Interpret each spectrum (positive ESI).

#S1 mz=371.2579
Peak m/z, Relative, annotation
371.2595, 100, C24H35O3+ precursor
354.2518, 18, 
353.2471, 79, C24H33O2+ (H2O lost)
335.2363, 24, C24H31O+ (2 H2O lost)
307.2430, 4, 
240.9995, 5, 
237.1339, 4, 
229.1591, 10, C16H21O+ (C8H14O2 lost)
227.1423, 6, 
225.1634, 5, C17H21+ (C7H14O3 lost)
213.1644, 6, C16H21+ (C8H14O3 lost)
211.1474, 7, C16H19+ (C8H16O3 lost)
199.1478, 5, C15H19+ (C9H16O3 lost)
197.1318, 7, C15H17+ (C9H18O3 lost)
183.1170, 5, C14H15+ (C10H20O3 lost)
171.1167, 5, C13H15+
159.1167, 8, C12H15+
157.1019, 6, C12H13+
147.1165, 6, C11H15+
145.1015, 8, C11H13+
133.1006, 7, C10H13+
131.0853, 5, C10H11+
121.1016, 7, C9H13+
109.0649, 5, 
107.0853, 11, C8H11+
105.0701, 5, C8H9+
95.0856, 17, C7H11+
93.0700, 8, C7H9+
81.0700, 7, C6H9+
72.9630, 4, 
Result: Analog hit: Hyodeoxycholic acid | CC(CCC(=O)O)C1CCC2C3CC(O)C4CC(O)CCC4(C)C3CCC12C | [M+H-H2O]+ | delta -4.0313 | -H4. That gives C24H35O3+. The scaffold is a hypothesis. It comes off at 224 s.

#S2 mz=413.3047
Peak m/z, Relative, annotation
413.3056, 100, C27H41O3+ precursor
395.2952, 58, C27H39O2+ (H2O lost)
378.2878, 9, 
377.2842, 25, C27H37O+ (2 H2O lost)
365.8916, 8, 
182.9057, 7, 
159.1167, 11, C12H15+
157.1015, 12, C12H13+
147.1165, 9, C11H15+
145.1007, 7, C11H13+
133.1008, 8, C10H13+
127.1108, 8, C8H15O+
119.9063, 9, 
109.1011, 34, C8H13+
89.9109, 7, 
81.0699, 14, C6H9+
81.0023, 6, 
Result: Ion formula C27H41O3+; adduct and structure open. It comes off at 226 s.

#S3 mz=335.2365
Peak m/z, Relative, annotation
335.2365, 100, C24H31O+ precursor
317.2257, 20, C24H29+ (H2O lost)
291.2108, 4, C22H27+ (C2H4O lost)
281.1865, 3, 
275.1794, 3, C21H23+ (C3H8O lost)
261.1645, 3, C20H21+ (C4H10O lost)
253.1591, 6, C18H21O+ (C6H10 lost)
213.1638, 5, C16H21+ (C8H10O lost)
209.1320, 7, C16H17+ (C8H14O lost)
201.8889, 3, 
197.1314, 3, C15H17+ (C9H14O lost)
157.1011, 12, C12H13+ (C12H18O lost)
154.9528, 4, 
145.1015, 5, C11H13+ (C13H18O lost)
133.1011, 3, C10H13+
121.1009, 5, C9H13+
109.1015, 4, C8H13+
107.0854, 5, C8H11+
105.0702, 3, C8H9+
95.0856, 12, C7H11+
88.9118, 3, 
81.0700, 6, C6H9+
Result: Best ion formula, uncertain: C24H31O+. It comes off at 235 s.

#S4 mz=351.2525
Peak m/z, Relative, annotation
351.2513, 33, C21H35O4+ precursor
333.2427, 50, C21H33O3+ (H2O lost)
315.2317, 97, C21H31O2+ (2 H2O lost)
297.2202, 100, C21H29O+ (3 H2O lost)
279.2106, 46, 
269.2257, 15, 
253.1952, 14, 
211.1480, 13, 
197.1320, 15, 
185.1327, 13, C14H17+ (C7H18O4 lost)
183.1167, 13, 
177.1271, 19, C12H17O+ (C9H18O3 lost)
175.1485, 16, C13H19+ (C8H16O4 lost)
175.1119, 21, C12H15O+ (C9H20O3 lost)
173.1322, 29, C13H17+ (C8H18O4 lost)
171.1168, 23, C13H15+ (C8H20O4 lost)
161.1329, 29, C12H17+ (C9H18O4 lost)
159.1166, 38, C12H15+ (C9H20O4 lost)
157.1011, 25, C12H13+ (C9H22O4 lost)
151.1116, 22, C10H15O+
149.1324, 21, C11H17+
147.1167, 60, C11H15+
145.1010, 30, C11H13+
135.1168, 35, C10H15+
133.1009, 49, C10H13+
131.0854, 18, C10H11+
123.1166, 12, C9H15+
121.1012, 37, C9H13+
119.0852, 26, C9H11+
109.1012, 28, C8H13+
107.0855, 45, C8H11+
105.0697, 29, C8H9+
95.0855, 37, C7H11+
93.0696, 37, C7H9+
81.0700, 33, C6H9+
67.0545, 14, C5H7+
Result: Level 3: related to the [M+H-H2O]+ ion of aphidicolin, CC1(CO)C(O)CCC2(C)C1CCC1CC3CC12CCC3(O)CO, with +CH2O (+30.0106 Da). That gives C21H35O4+. The link is tentative. It comes off at 238 s.

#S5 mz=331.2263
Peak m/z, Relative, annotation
331.2269, 100, C21H31O3+ precursor
313.2157, 27, C21H29O2+ (H2O lost)
295.2037, 7, 
285.2215, 6, C20H29O+ (CH2O2 lost)
267.2103, 7, C20H27+ (CH2O2 + H2O lost)
255.2105, 8, C19H27+ (C2H4O3 lost)
249.1476, 8, C15H21O3+ (C6H10 lost)
235.1336, 5, C14H19O3+ (C7H12 lost)
231.1367, 8, C15H19O2+ (C6H12O lost)
217.1225, 6, C14H17O2+ (C7H14O lost)
195.1010, 5, C11H15O3+ (C10H16 lost)
185.1322, 5, C14H17+ (C7H14O3 lost)
175.1485, 26, C13H19+ (C8H12O3 lost)
171.1164, 6, C13H15+ (C8H16O3 lost)
165.0908, 5, C10H13O2+ (C11H18O lost)
161.1324, 52, C12H17+ (C9H14O3 lost)
159.1169, 14, C12H15+ (C9H16O3 lost)
151.0754, 6, C9H11O2+ (C12H20O lost)
149.1325, 8, C11H17+ (C10H14O3 lost)
147.1167, 34, C11H15+ (C10H16O3 lost)
145.1009, 5, C11H13+ (C10H18O3 lost)
135.1164, 32, C10H15+ (C11H16O3 lost)
133.1010, 13, C10H13+ (C11H18O3 lost)
133.0649, 4, C9H9O+ (C12H22O2 lost)
131.0856, 7, C10H11+
121.1011, 8, C9H13+
119.0856, 13, C9H11+
109.1013, 17, C8H13+
107.0856, 5, C8H11+
105.0695, 13, C8H9+
95.0854, 8, C7H11+
93.0700, 8, C7H9+
91.0542, 4, C7H7+
83.0857, 4, C6H11+
81.0700, 17, C6H9+
67.0546, 5, C5H7+
Result: Ion formula C21H31O3+; adduct and structure open. Likely class: Steroids and steroid derivatives. It comes off at 240 s.

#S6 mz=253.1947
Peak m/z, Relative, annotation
253.1948, 100, C19H25+ precursor
211.1473, 7, C16H19+ (C3H6 lost)
210.1089, 4, 
197.1321, 10, C15H17+ (C4H8 lost)
185.1319, 3, C14H17+ (C5H8 lost)
183.1166, 3, C14H15+ (C5H10 lost)
171.1170, 4, C13H15+ (C6H10 lost)
169.1012, 3, C13H13+ (C6H12 lost)
161.1326, 2, C12H17+ (C7H8 lost)
159.1166, 7, C12H15+ (C7H10 lost)
157.1012, 8, C12H13+ (C7H12 lost)
145.1012, 4, C11H13+ (C8H12 lost)
143.0855, 10, C11H11+ (C8H14 lost)
131.0854, 2, C10H11+ (C9H14 lost)
117.0700, 2, C9H9+ (C10H16 lost)
109.1007, 2, C8H13+ (C11H12 lost)
107.0855, 2, C8H11+ (C11H14 lost)
105.0700, 4, C8H9+ (C11H16 lost)
81.0698, 3, C6H9+ (C13H16 lost)
67.0544, 2, C5H7+ (C14H18 lost)
Result: Ion formula C19H25+; adduct and structure open. It comes off at 241 s.

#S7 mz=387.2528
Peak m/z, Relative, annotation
387.2534, 100, C24H35O4+ precursor
370.2462, 13, 
369.2422, 50, C24H33O3+ (H2O lost)
352.2353, 12, 
351.2311, 51, C24H31O2+ (2 H2O lost)
333.2209, 41, C24H29O+ (3 H2O lost)
323.2370, 5, C23H31O+ (CH2O2 + H2O lost)
315.2096, 11, C24H27+ (H8O4 lost)
309.2196, 4, 
308.6904, 4, 
286.1925, 4, 
241.1581, 4, C17H21O+ (C7H14O3 lost)
237.1644, 4, C18H21+ (C6H14O4 lost)
227.1435, 14, C16H19O+ (C8H16O3 lost)
224.9896, 3, 
223.1470, 5, C17H19+ (C7H16O4 lost)
211.1468, 5, 
209.1322, 29, C16H17+ (C8H18O4 lost)
199.1479, 5, C15H19+ (C9H16O4 lost)
195.1163, 6, C15H15+ (C9H20O4 lost)
185.1324, 4, C14H17+
175.1109, 5, C12H15O+
159.1170, 6, C12H15+
157.1007, 15, C12H13+
145.1012, 5, C11H13+
143.0856, 6, C11H11+
137.0964, 5, 
133.1009, 6, C10H13+
121.0647, 4, 
119.0857, 4, C9H11+
111.0803, 12, 
105.0697, 5, C8H9+
101.0602, 4, 
95.0854, 7, C7H11+
93.0700, 5, C7H9+
81.0699, 5, 
Result: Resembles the [M+H-2H2O]+ spectrum of 3alpha,6beta,7beta,12alpha-Tetrahydroxy-5beta-cholan-24-oic Acid (CC(CCC(=O)O)C1CCC2C3C(O)C(O)C4CC(O)CCC4(C)C3CC(O)C12C, m/z 389.2686); the precursor differs by -H2. Ion formula C24H35O4+. Treat the relationship as a lead only. It comes off at 242 s.

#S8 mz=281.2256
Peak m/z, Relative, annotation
281.2260, 100, C21H29+ precursor
275.7393, 2, 
239.1797, 4, C18H23+ (C3H6 lost)
225.1631, 5, C17H21+ (C4H8 lost)
211.1475, 6, C16H19+ (C5H10 lost)
199.1480, 9, C15H19+ (C6H10 lost)
197.1315, 3, C15H17+ (C6H12 lost)
187.1476, 4, C14H19+ (C7H10 lost)
185.1322, 10, C14H17+ (C7H12 lost)
173.1322, 3, C13H17+ (C8H12 lost)
171.1167, 3, C13H15+ (C8H14 lost)
159.1167, 4, C12H15+ (C9H14 lost)
147.1169, 2, C11H15+ (C10H14 lost)
145.1011, 3, C11H13+ (C10H16 lost)
133.1012, 3, C10H13+ (C11H16 lost)
131.1594, 2, 
119.0851, 3, C9H11+ (C12H18 lost)
109.1015, 2, C8H13+ (C13H16 lost)
105.1207, 2, 
105.0703, 3, C8H9+ (C13H20 lost)
93.0700, 3, C7H9+ (C14H20 lost)
91.0539, 2, C7H7+ (C14H22 lost)
81.0703, 3, C6H9+
74.9554, 2, 
Result: Ion formula C21H29+; adduct and structure open. It comes off at 242 s.

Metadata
Organism or sample type: Rattus norvegicus
MS platform: Q Exactive
Preparation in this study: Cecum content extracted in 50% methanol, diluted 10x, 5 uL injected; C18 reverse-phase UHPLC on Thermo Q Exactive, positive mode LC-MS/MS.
This injection: setting: site MI; material: cecum; method: C18 reverse phase, positive mode, Q Exactive; extract: 50% MeOH
Title: CMI - SEED - Cecum Metabolomics
